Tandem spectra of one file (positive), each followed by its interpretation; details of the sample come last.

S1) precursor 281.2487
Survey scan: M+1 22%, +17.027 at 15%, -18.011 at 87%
Mz 263.2379; abundance 453
Mz 263.2018; abundance 476
Mz 263.1661; abundance 358
Mz 245.2271; abundance 871
Mz 221.2278; abundance 248; label C16H29+ (loss of C2H4O2)
Mz 189.1652; abundance 268
Mz 175.1491; abundance 311
Mz 161.1332; abundance 327
Mz 151.1126; abundance 286; label C10H15O+ (loss of C8H18O)
Mz 151.0294; abundance 266
Mz 150.0272; abundance 287
Mz 149.1335; abundance 247; label C11H17+ (loss of C7H16O2)
Mz 149.0240; abundance 222
Mz 147.1173; abundance 390; label C11H15+ (loss of C7H18O2)
Mz 137.1329; abundance 268; label C10H17+ (loss of C8H16O2)
Mz 135.1177; abundance 293; label C10H15+ (loss of C8H18O2)
Mz 133.1021; abundance 472; label C10H13+ (loss of C8H20O2)
Mz 123.1176; abundance 426; label C9H15+ (loss of C9H18O2)
Mz 121.1019; abundance 321; label C9H13+ (loss of C9H20O2)
Mz 111.1176; abundance 382; label C8H15+ (loss of C10H18O2)
Mz 109.1023; abundance 634; label C8H13+ (loss of C10H20O2)
Mz 107.0861; abundance 234; label C8H11+ (loss of C10H22O2)
Mz 97.1021; abundance 804; label C7H13+ (loss of C11H20O2)
Mz 95.0863; abundance 1000; label C7H11+ (loss of C11H22O2)
Mz 93.0707; abundance 293; label C7H9+ (loss of C11H24O2)
Mz 83.0864; abundance 772; label C6H11+ (loss of C12H22O2)
Mz 82.9459; abundance 536
Mz 81.0709; abundance 835; label C6H9+
Identity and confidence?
Composition C18H33O2+; not identified further. It comes off at 5.9 min. CE 25.

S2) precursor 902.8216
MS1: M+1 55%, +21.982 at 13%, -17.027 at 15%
Mz 667.5263; abundance 47
Mz 629.5543; abundance 70; label C41H73O4+
Mz 622.4886; abundance 55
Mz 605.5469; abundance 94
Mz 603.5368; abundance 1000
Mz 601.5209; abundance 66
Mz 575.5048; abundance 60
Mz 265.2538; abundance 95
Mz 247.2426; abundance 53
Mz 184.0739; abundance 98
Mz 174.2221; abundance 43
Mz 168.0404; abundance 42
Mz 135.1187; abundance 44; label C10H15+
Mz 95.0861; abundance 62; label C7H11+
Mz 83.0864; abundance 57; label C6H11+
Mz 81.0708; abundance 52; label C6H9+
What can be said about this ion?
[M+NH4]+ of TG 54:3, C57H104O6 (rule-based lipid annotation). It comes off at 5.9 min. CE 25.

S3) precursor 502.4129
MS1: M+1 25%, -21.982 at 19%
Mz 467.3789; abundance 1000; label C28H51O5+ (loss of H2O + NH3)
Mz 313.2747; abundance 715
Mz 229.1446; abundance 516; label C12H21O4+
Mz 170.8829; abundance 134
Mz 155.1079; abundance 130; label C9H15O2+
Mz 109.1017; abundance 115; label C8H13+
Mz 106.0810; abundance 120
Mz 88.1130; abundance 242
Mz 81.0709; abundance 125; label C6H9+
Annotation?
Composition C28H56NO6+; not identified further. It comes off at 5.9 min. CE 25.

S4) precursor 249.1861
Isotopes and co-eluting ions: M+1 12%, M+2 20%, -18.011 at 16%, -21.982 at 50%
Mz 249.1866; abundance 1000; label precursor
Mz 231.2119; abundance 132
Mz 231.1754; abundance 225; label C16H23O+ (loss of H2O)
Mz 231.1387; abundance 126
Mz 221.1912; abundance 247; label C15H25O+ (loss of CO)
Mz 203.1805; abundance 246; label C15H23+ (loss of CH2O2)
Mz 197.2172; abundance 103
Mz 180.8956; abundance 137
Mz 165.1290; abundance 110; label C11H17O+ (loss of C5H8O)
Mz 161.0965; abundance 208
Mz 147.1184; abundance 93; label C11H15+ (loss of C5H10O2)
Mz 137.0971; abundance 133; label C9H13O+ (loss of C7H12O)
Mz 135.1187; abundance 100; label C10H15+ (loss of C6H10O2)
Mz 133.1017; abundance 245; label C10H13+ (loss of C6H12O2)
Mz 109.1021; abundance 112; label C8H13+ (loss of C8H12O2)
Mz 107.0860; abundance 145; label C8H11+ (loss of C8H14O2)
Mz 95.0865; abundance 198; label C7H11+ (loss of C9H14O2)
Mz 93.0708; abundance 156; label C7H9+ (loss of C9H16O2)
Mz 91.0552; abundance 107; label C7H7+ (loss of C9H18O2)
Mz 90.9774; abundance 88
Mz 83.0866; abundance 131; label C6H11+ (loss of C10H14O2)
Mz 81.0703; abundance 125; label C6H9+ (loss of C10H16O2)
Best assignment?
Composition C16H25O2+; not identified further. It comes off at 5.9 min. CE 25.

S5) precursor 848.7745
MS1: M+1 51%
Mz 603.5350; abundance 62
Mz 577.5208; abundance 564
Mz 575.6122; abundance 29
Mz 575.5056; abundance 1000
Mz 575.3994; abundance 33
Mz 551.5045; abundance 175
Mz 549.4896; abundance 585
Mz 339.2892; abundance 29
Mz 313.2742; abundance 32
Mz 265.2549; abundance 64; label C18H33O+
Mz 247.2437; abundance 28
Mz 239.2384; abundance 62; label C16H31O+
Mz 237.2228; abundance 55; label C16H29O+
Mz 219.2135; abundance 33
Mz 184.0751; abundance 42
Mz 151.1492; abundance 32
Mz 149.1337; abundance 30
Mz 137.1337; abundance 41; label C10H17+
Mz 135.1180; abundance 76; label C10H15+
Mz 123.1178; abundance 67; label C9H15+
Mz 121.1022; abundance 63; label C9H13+
Mz 109.1022; abundance 98; label C8H13+
Mz 97.1018; abundance 91; label C7H13+
Mz 95.0866; abundance 157; label C7H11+
Mz 93.0707; abundance 25
Mz 85.1021; abundance 39
Mz 83.0865; abundance 96; label C6H11+
Mz 81.0708; abundance 111; label C6H9+
What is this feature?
[M+NH4]+ of TG 50:2, C53H98O6 (rule-based lipid annotation). It comes off at 5.9 min. CE 25.

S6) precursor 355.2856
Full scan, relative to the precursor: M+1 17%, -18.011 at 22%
Mz 355.2855; abundance 1000; label precursor
Mz 308.9008; abundance 227
Mz 299.2587; abundance 89
Mz 285.0117; abundance 91
Mz 263.2367; abundance 151
Mz 253.2525; abundance 85
Mz 245.2270; abundance 112
Mz 163.1468; abundance 58
Mz 123.1176; abundance 78; label C9H15+
Mz 111.1176; abundance 64; label C8H15+
Mz 109.1021; abundance 197; label C8H13+
Mz 97.1021; abundance 232; label C7H13+
Mz 95.0865; abundance 248; label C7H11+
Mz 83.0864; abundance 161; label C6H11+
Mz 81.0709; abundance 206; label C6H9+
Mz 76.0388; abundance 50
Identity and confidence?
Composition C21H39O4+; not identified further. It comes off at 5.9 min. CE 25.

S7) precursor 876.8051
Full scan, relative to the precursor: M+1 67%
Mz 603.5369; abundance 621
Mz 602.5267; abundance 23
Mz 579.5269; abundance 41
Mz 577.5213; abundance 1000
Mz 576.5074; abundance 28
Mz 575.5032; abundance 31
Mz 265.2543; abundance 76; label C18H33O+
Mz 247.2432; abundance 28
Mz 239.2380; abundance 34
Mz 149.1330; abundance 20
Mz 135.1180; abundance 36
Mz 121.1021; abundance 36
Mz 109.1021; abundance 52; label C8H13+
Mz 97.1021; abundance 35
Mz 95.0863; abundance 72; label C7H11+
Mz 85.1020; abundance 22
Mz 83.0867; abundance 43; label C6H11+
Mz 81.0709; abundance 77; label C6H9+
Which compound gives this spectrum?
[M+NH4]+ of TG 52:2, C55H102O6 (rule-based lipid annotation). It comes off at 6.0 min. CE 25.

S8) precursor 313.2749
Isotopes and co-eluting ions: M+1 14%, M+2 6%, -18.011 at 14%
Mz 313.2748; abundance 1000; label precursor
Mz 295.2278; abundance 346
Mz 277.2162; abundance 218
Mz 271.2281; abundance 521; label C16H31O3+ (loss of C3H6)
Mz 263.2382; abundance 106; label C18H31O+ (loss of CH6O2)
Mz 253.2174; abundance 110
Mz 235.2071; abundance 108; label C16H27O+ (loss of C3H10O2)
Mz 227.8784; abundance 90
Mz 225.2228; abundance 79; label C15H29O+ (loss of C4H8O2)
Mz 217.1958; abundance 166
Mz 179.1444; abundance 106
Mz 164.9213; abundance 93
Mz 161.1332; abundance 104; label C12H17+ (loss of C7H20O3)
Mz 151.1122; abundance 81; label C10H15O+ (loss of C9H22O2)
Mz 147.1175; abundance 77; label C11H15+ (loss of C8H22O3)
Mz 141.1281; abundance 97; label C9H17O+ (loss of C10H20O2)
Mz 135.1176; abundance 146; label C10H15+ (loss of C9H22O3)
Mz 123.1176; abundance 191; label C9H15+ (loss of C10H22O3)
Mz 121.1017; abundance 126; label C9H13+ (loss of C10H24O3)
Mz 119.0861; abundance 92; label C9H11+ (loss of C10H26O3)
Mz 111.1176; abundance 102; label C8H15+
Mz 109.1019; abundance 268; label C8H13+
Mz 97.1021; abundance 248; label C7H13+
Mz 95.0864; abundance 299; label C7H11+
Mz 90.9778; abundance 242
Mz 85.1019; abundance 128; label C6H13+
Mz 83.0863; abundance 218; label C6H11+
Mz 81.0708; abundance 249; label C6H9+
What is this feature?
Composition C19H37O3+; not identified further. Possibly formed in the source. It comes off at 6.0 min. CE 25.

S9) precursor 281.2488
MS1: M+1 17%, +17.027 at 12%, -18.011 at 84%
Mz 281.2479; abundance 337; label precursor
Mz 263.2397; abundance 641; label C18H31O+ (loss of H2O)
Mz 263.2029; abundance 721
Mz 263.1656; abundance 306
Mz 245.2283; abundance 871; label C18H29+ (loss of 2 H2O)
Mz 228.1425; abundance 298
Mz 189.1651; abundance 305
Mz 175.1507; abundance 294
Mz 161.1342; abundance 240
Mz 151.1131; abundance 297; label C10H15O+ (loss of C8H18O)
Mz 151.0293; abundance 294
Mz 150.0284; abundance 287
Mz 149.1341; abundance 238; label C11H17+ (loss of C7H16O2)
Mz 147.1183; abundance 375; label C11H15+ (loss of C7H18O2)
Mz 135.1188; abundance 339; label C10H15+ (loss of C8H18O2)
Mz 133.1028; abundance 396; label C10H13+ (loss of C8H20O2)
Mz 123.1185; abundance 432; label C9H15+ (loss of C9H18O2)
Mz 121.1026; abundance 337; label C9H13+ (loss of C9H20O2)
Mz 119.0869; abundance 278; label C9H11+ (loss of C9H22O2)
Mz 111.1183; abundance 443; label C8H15+ (loss of C10H18O2)
Mz 109.1019; abundance 805; label C8H13+ (loss of C10H20O2)
Mz 97.1018; abundance 736; label C7H13+ (loss of C11H20O2)
Mz 95.0865; abundance 1000; label C7H11+ (loss of C11H22O2)
Mz 93.0709; abundance 236; label C7H9+ (loss of C11H24O2)
Mz 85.1023; abundance 248; label C6H13+ (loss of C12H20O2)
Mz 83.0865; abundance 884; label C6H11+ (loss of C12H22O2)
Mz 82.9463; abundance 471
Mz 81.0709; abundance 905; label C6H9+
Best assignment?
Composition C18H33O2+; not identified further. It comes off at 6.0 min. CE 25.

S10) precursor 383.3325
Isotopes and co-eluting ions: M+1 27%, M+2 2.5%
Mz 383.3323; abundance 1000; label precursor
Mz 247.2447; abundance 8; label C18H31+ (loss of C9H12O)
Mz 164.9201; abundance 14
Mz 157.1021; abundance 14; label C12H13+
Mz 144.8723; abundance 10
Mz 109.1018; abundance 9; label C8H13+
Mz 95.0866; abundance 13; label C7H11+
Mz 81.0707; abundance 49; label C6H9+
Annotation?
Composition C27H43O+; not identified further. It comes off at 6.0 min. CE 25.

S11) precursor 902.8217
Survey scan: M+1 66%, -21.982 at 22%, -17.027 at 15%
Mz 629.5477; abundance 62
Mz 605.5470; abundance 57
Mz 603.5373; abundance 1000
Mz 602.5161; abundance 41
Mz 601.5198; abundance 79
Mz 575.5044; abundance 47
Mz 360.6813; abundance 29
Mz 354.4117; abundance 32
Mz 339.2944; abundance 31
Mz 293.1058; abundance 33
Mz 265.2532; abundance 71
Mz 184.0742; abundance 51
Mz 144.8788; abundance 29
Mz 109.1017; abundance 46; label C8H13+
Mz 97.1020; abundance 43; label C7H13+
Mz 95.0864; abundance 58; label C7H11+
Mz 81.0708; abundance 47; label C6H9+
What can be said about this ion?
triacylglycerol; TG 54:3; C57H104O6; [M+NH4]+. It comes off at 6.0 min. CE 25.

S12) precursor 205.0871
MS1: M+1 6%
Mz 149.0240; abundance 1000; label C8H5O3+ (loss of C4H8)
Best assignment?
Composition C12H13O3+; not identified further. It comes off at 6.0 min. CE 25.
Possible structures for C12H14O4 [M+H-H2O]+ (probability): Diethyl phthalate, CCOC(=O)c1ccccc1C(=O)OCC: 30% | not listed: 70%

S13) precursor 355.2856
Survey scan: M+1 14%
Mz 355.2861; abundance 1000; label precursor
Mz 308.9009; abundance 215
Mz 299.2585; abundance 76
Mz 285.0100; abundance 100
Mz 263.2379; abundance 93
Mz 245.2274; abundance 153
Mz 161.1333; abundance 73; label C12H17+ (loss of C9H22O4)
Mz 141.1188; abundance 64
Mz 137.1332; abundance 78; label C10H17+
Mz 137.0968; abundance 65; label C9H13O+
Mz 123.1177; abundance 104; label C9H15+
Mz 121.1019; abundance 106; label C9H13+
Mz 111.1180; abundance 75; label C8H15+
Mz 109.1019; abundance 223; label C8H13+
Mz 97.1020; abundance 156; label C7H13+
Mz 95.0862; abundance 199; label C7H11+
Mz 91.0584; abundance 99
Mz 83.0862; abundance 269; label C6H11+
Mz 81.0706; abundance 210; label C6H9+
Identity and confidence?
Composition C21H39O4+; not identified further. It comes off at 6.1 min. CE 25.

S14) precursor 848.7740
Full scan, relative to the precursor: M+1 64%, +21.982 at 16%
Mz 603.5384; abundance 104; label C39H71O4+
Mz 577.5214; abundance 620
Mz 577.4196; abundance 29
Mz 575.5055; abundance 1000
Mz 575.3995; abundance 23
Mz 551.5059; abundance 197
Mz 549.4900; abundance 638
Mz 313.2764; abundance 37
Mz 265.2560; abundance 45
Mz 239.2395; abundance 33
Mz 237.2225; abundance 33
Mz 219.2126; abundance 20
Mz 184.0746; abundance 39
Mz 149.1335; abundance 25
Mz 137.1328; abundance 26
Mz 135.1175; abundance 37
Mz 123.1180; abundance 45; label C9H15+
Mz 121.1020; abundance 41; label C9H13+
Mz 111.1179; abundance 30
Mz 109.1024; abundance 57; label C8H13+
Mz 97.1022; abundance 56; label C7H13+
Mz 95.0863; abundance 108; label C7H11+
Mz 85.1023; abundance 27
Mz 83.0867; abundance 57; label C6H11+
Mz 81.0708; abundance 114; label C6H9+
What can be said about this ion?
triacylglycerol; TG 50:2; C53H98O6; [M+NH4]+. It comes off at 6.1 min. CE 25.

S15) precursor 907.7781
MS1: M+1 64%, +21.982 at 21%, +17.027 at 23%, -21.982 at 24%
Mz 907.7755; abundance 1000; label precursor
Mz 625.5201; abundance 90; label C39H70NaO4+
Mz 606.5643; abundance 17
Mz 605.5558; abundance 22; label C39H73O4+
Mz 603.5401; abundance 65; label C39H71O4+
Mz 527.1819; abundance 17
Mz 405.6560; abundance 16
Mz 272.9964; abundance 16
Mz 240.0974; abundance 15
Mz 121.1032; abundance 14; label C9H13+
Mz 118.9214; abundance 12
Mz 100.8615; abundance 29
Mz 95.0864; abundance 18; label C7H11+
Best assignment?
Best ion formula, uncertain: C57H104NaO6+. It comes off at 6.1 min. CE 25.

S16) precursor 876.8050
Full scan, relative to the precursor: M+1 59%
Mz 603.5367; abundance 559
Mz 602.5239; abundance 25
Mz 579.5317; abundance 39
Mz 578.5264; abundance 25
Mz 577.5208; abundance 1000
Mz 576.5104; abundance 37
Mz 575.5048; abundance 26
Mz 265.2533; abundance 90
Mz 247.2424; abundance 26
Mz 239.2376; abundance 34
Mz 149.1331; abundance 21
Mz 135.1175; abundance 45; label C10H15+
Mz 123.1175; abundance 29
Mz 121.1020; abundance 44; label C9H13+
Mz 111.1174; abundance 26
Mz 109.1019; abundance 57; label C8H13+
Mz 97.1021; abundance 45; label C7H13+
Mz 95.0864; abundance 97; label C7H11+
Mz 85.1020; abundance 25
Mz 83.0864; abundance 61; label C6H11+
Mz 81.0708; abundance 71; label C6H9+
Identity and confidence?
Level 3: TG 52:2 | C55H102O6 | [M+NH4]+. It comes off at 6.1 min. CE 25.

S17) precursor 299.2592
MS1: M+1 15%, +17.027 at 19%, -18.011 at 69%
Mz 299.2592; abundance 431; label precursor
Mz 281.2451; abundance 266
Mz 263.2371; abundance 728
Mz 257.1752; abundance 283
Mz 253.2534; abundance 252
Mz 245.2269; abundance 832
Mz 193.1592; abundance 328
Mz 179.1433; abundance 244
Mz 165.1286; abundance 285
Mz 164.9213; abundance 302
Mz 161.1334; abundance 385; label C12H17+ (loss of C6H18O3)
Mz 155.1437; abundance 538; label C10H19O+ (loss of C8H16O2)
Mz 151.1125; abundance 233; label C10H15O+ (loss of C8H20O2)
Mz 147.1177; abundance 290; label C11H15+ (loss of C7H20O3)
Mz 141.1279; abundance 521; label C9H17O+ (loss of C9H18O2)
Mz 137.1329; abundance 294; label C10H17+ (loss of C8H18O3)
Mz 135.1174; abundance 311; label C10H15+ (loss of C8H20O3)
Mz 133.1017; abundance 322; label C10H13+ (loss of C8H22O3)
Mz 125.1330; abundance 260; label C9H17+ (loss of C9H18O3)
Mz 123.1174; abundance 677; label C9H15+ (loss of C9H20O3)
Mz 121.1019; abundance 337; label C9H13+ (loss of C9H22O3)
Mz 111.1178; abundance 414; label C8H15+ (loss of C10H20O3)
Mz 109.1018; abundance 807; label C8H13+ (loss of C10H22O3)
Mz 97.1020; abundance 1000; label C7H13+
Mz 95.0865; abundance 957; label C7H11+
Mz 93.0708; abundance 260; label C7H9+
Mz 83.0863; abundance 914; label C6H11+
Mz 81.0708; abundance 971; label C6H9+
Identity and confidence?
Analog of FA 18:2; mass difference +18.0106, +H2O. Ion formula C18H35O3+. The scaffold is a hypothesis. It comes off at 6.1 min. CE 25.

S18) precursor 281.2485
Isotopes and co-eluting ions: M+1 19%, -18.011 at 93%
Mz 281.2455; abundance 243
Mz 263.2379; abundance 570
Mz 263.2015; abundance 443
Mz 263.1654; abundance 294
Mz 245.2279; abundance 758; label C18H29+ (loss of 2 H2O)
Mz 179.1435; abundance 261
Mz 165.1286; abundance 254; label C11H17O+ (loss of C7H16O)
Mz 164.9216; abundance 214
Mz 161.1334; abundance 321
Mz 155.1437; abundance 208; label C10H19O+ (loss of C8H14O)
Mz 151.0290; abundance 210
Mz 149.1331; abundance 255; label C11H17+ (loss of C7H16O2)
Mz 147.1178; abundance 277; label C11H15+ (loss of C7H18O2)
Mz 135.1176; abundance 209; label C10H15+ (loss of C8H18O2)
Mz 133.1018; abundance 391; label C10H13+ (loss of C8H20O2)
Mz 123.1180; abundance 466; label C9H15+ (loss of C9H18O2)
Mz 123.0812; abundance 215; label C8H11O+ (loss of C10H22O)
Mz 121.1018; abundance 264; label C9H13+ (loss of C9H20O2)
Mz 119.0863; abundance 248; label C9H11+ (loss of C9H22O2)
Mz 111.1177; abundance 375; label C8H15+ (loss of C10H18O2)
Mz 109.1022; abundance 637; label C8H13+ (loss of C10H20O2)
Mz 107.0863; abundance 248; label C8H11+ (loss of C10H22O2)
Mz 97.1022; abundance 806; label C7H13+ (loss of C11H20O2)
Mz 95.0864; abundance 1000; label C7H11+ (loss of C11H22O2)
Mz 93.0706; abundance 249; label C7H9+ (loss of C11H24O2)
Mz 83.0863; abundance 742; label C6H11+ (loss of C12H22O2)
Mz 82.9459; abundance 508
Mz 81.0709; abundance 799; label C6H9+
Identity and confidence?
Composition C18H33O2+; not identified further. It comes off at 6.1 min. CE 25.

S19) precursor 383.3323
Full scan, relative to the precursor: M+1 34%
Mz 383.3321; abundance 1000; label precursor
Mz 365.3264; abundance 9
Mz 254.8828; abundance 7
Mz 247.2427; abundance 10
Mz 246.9479; abundance 12
Mz 225.1092; abundance 7
Mz 197.0089; abundance 8
Mz 164.9212; abundance 17
Mz 149.1332; abundance 8; label C11H17+
Mz 111.1174; abundance 9; label C8H15+
Mz 109.1021; abundance 16; label C8H13+
Mz 107.0504; abundance 10; label C7H7O+
Mz 103.0864; abundance 8
Mz 97.1019; abundance 8; label C7H13+
Mz 95.0867; abundance 10; label C7H11+
Mz 90.9778; abundance 12
Mz 87.9736; abundance 9
Mz 81.0708; abundance 38; label C6H9+
Best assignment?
Composition C27H43O+; not identified further. It comes off at 6.1 min. CE 25.
Possible structures (probability): 3,5-cholestadien-7-one, CC(C)CCCC(C)C1CCC2C3C(=O)C=C4C=CCCC4(C)C3CCC12C as [M+H]+: 20% | CC(C)CCCC(C)C1CCC2C3=CC=C4CC(=O)CCC4(C)C3CCC21C as [M+H]+: 12% | 7-Oxocholesterol, CC(C)CCCC(C)C1CCC2C3C(=O)C=C4CC(O)CCC4(C)C3CCC12C as [M+H-H2O]+: 6% | CC(C)CCCC(C)C1CCC2C3C(C=O)=C4C=CCCC4(C)C3CCC12C as [M+H]+: 5% | CC(C)CCCC(C)C1CCC2C3CC(=O)C4=CC=CCC4(C)C3CCC12C as [M+H]+: 3% | not listed: 54%

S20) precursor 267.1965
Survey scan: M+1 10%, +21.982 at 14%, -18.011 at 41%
Mz 267.1964; abundance 895; label precursor
Mz 249.2164; abundance 84
Mz 249.1862; abundance 1000; label C16H25O2+ (loss of H2O)
Mz 239.2013; abundance 170
Mz 221.1918; abundance 256; label C15H25O+ (loss of CH2O2)
Mz 203.1802; abundance 179; label C15H23+ (loss of CH2O2 + H2O)
Mz 165.0928; abundance 73; label C10H13O2+ (loss of C6H14O)
Mz 151.1131; abundance 116; label C10H15O+ (loss of C6H12O2)
Mz 147.1178; abundance 133; label C11H15+ (loss of C5H12O3)
Mz 137.0966; abundance 143; label C9H13O+ (loss of C7H14O2)
Mz 137.0599; abundance 75
Mz 135.1176; abundance 116; label C10H15+ (loss of C6H12O3)
Mz 133.1021; abundance 96; label C10H13+ (loss of C6H14O3)
Mz 123.1175; abundance 78; label C9H15+ (loss of C7H12O3)
Mz 123.0814; abundance 126; label C8H11O+ (loss of C8H16O2)
Mz 121.1021; abundance 115; label C9H13+ (loss of C7H14O3)
Mz 119.0867; abundance 88; label C9H11+ (loss of C7H16O3)
Mz 113.0970; abundance 84; label C7H13O+ (loss of C9H14O2)
Mz 109.1021; abundance 219; label C8H13+ (loss of C8H14O3)
Mz 107.0862; abundance 112; label C8H11+ (loss of C8H16O3)
Mz 99.0817; abundance 79; label C6H11O+ (loss of C10H16O2)
Mz 98.9848; abundance 87
Mz 97.1021; abundance 78; label C7H13+ (loss of C9H14O3)
Mz 97.0657; abundance 91; label C6H9O+ (loss of C10H18O2)
Mz 95.0863; abundance 262; label C7H11+ (loss of C9H16O3)
Mz 93.0707; abundance 146; label C7H9+ (loss of C9H18O3)
Mz 85.0655; abundance 74; label C5H9O+ (loss of C11H18O2)
Mz 81.0707; abundance 213; label C6H9+ (loss of C10H18O3)
Annotation?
Composition C16H27O3+; not identified further. It comes off at 6.1 min. CE 25.

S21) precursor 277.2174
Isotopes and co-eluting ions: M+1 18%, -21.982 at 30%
Mz 277.2173; abundance 1000; label precursor
Mz 259.2067; abundance 237
Mz 249.2225; abundance 151; label C17H29O+ (loss of CO)
Mz 248.9400; abundance 48
Mz 241.1963; abundance 81; label C18H25+ (loss of 2 H2O)
Mz 231.2119; abundance 317; label C17H27+ (loss of CH2O2)
Mz 193.1589; abundance 43
Mz 179.1438; abundance 80; label C12H19O+ (loss of C6H10O)
Mz 179.1073; abundance 58; label C11H15O2+ (loss of C7H14)
Mz 175.1486; abundance 45
Mz 165.0914; abundance 124
Mz 164.9211; abundance 44
Mz 163.1491; abundance 43; label C12H19+ (loss of C6H10O2)
Mz 161.1330; abundance 91; label C12H17+ (loss of C6H12O2)
Mz 161.0968; abundance 43; label C11H13O+ (loss of C7H16O)
Mz 149.1333; abundance 76; label C11H17+ (loss of C7H12O2)
Mz 147.1176; abundance 94; label C11H15+ (loss of C7H14O2)
Mz 137.0963; abundance 48; label C9H13O+ (loss of C9H16O)
Mz 135.1177; abundance 97; label C10H15+ (loss of C8H14O2)
Mz 133.1019; abundance 204; label C10H13+ (loss of C8H16O2)
Mz 123.1174; abundance 54; label C9H15+ (loss of C9H14O2)
Mz 121.1014; abundance 77; label C9H13+ (loss of C9H16O2)
Mz 119.0867; abundance 146; label C9H11+ (loss of C9H18O2)
Mz 107.0865; abundance 51; label C8H11+ (loss of C10H18O2)
Mz 95.0863; abundance 92; label C7H11+ (loss of C11H18O2)
Mz 93.0707; abundance 73; label C7H9+ (loss of C11H20O2)
Mz 81.0708; abundance 99; label C6H9+ (loss of C12H20O2)
Mz 79.0553; abundance 66; label C6H7+ (loss of C12H22O2)
Annotation?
Composition C18H29O2+; not identified further. It comes off at 6.1 min. CE 25.

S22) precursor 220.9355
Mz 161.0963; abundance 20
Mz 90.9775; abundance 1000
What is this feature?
No confident match or formula. It comes off at 6.2 min. CE 25.

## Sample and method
Species: Mus musculus
MS platform: Thermo Q Exactive Plus Orbitrap
Sample: genotype: LBP overexpression knock-in (LBP KI/KI); treatment: normal diet; method: positive mode, reversed phase C18; material: liver; time: 16 weeks; chromatography: Reversed phase; ACQUITY UPLC CSH C18 (100 x 2.1mm,1.7um)
Study: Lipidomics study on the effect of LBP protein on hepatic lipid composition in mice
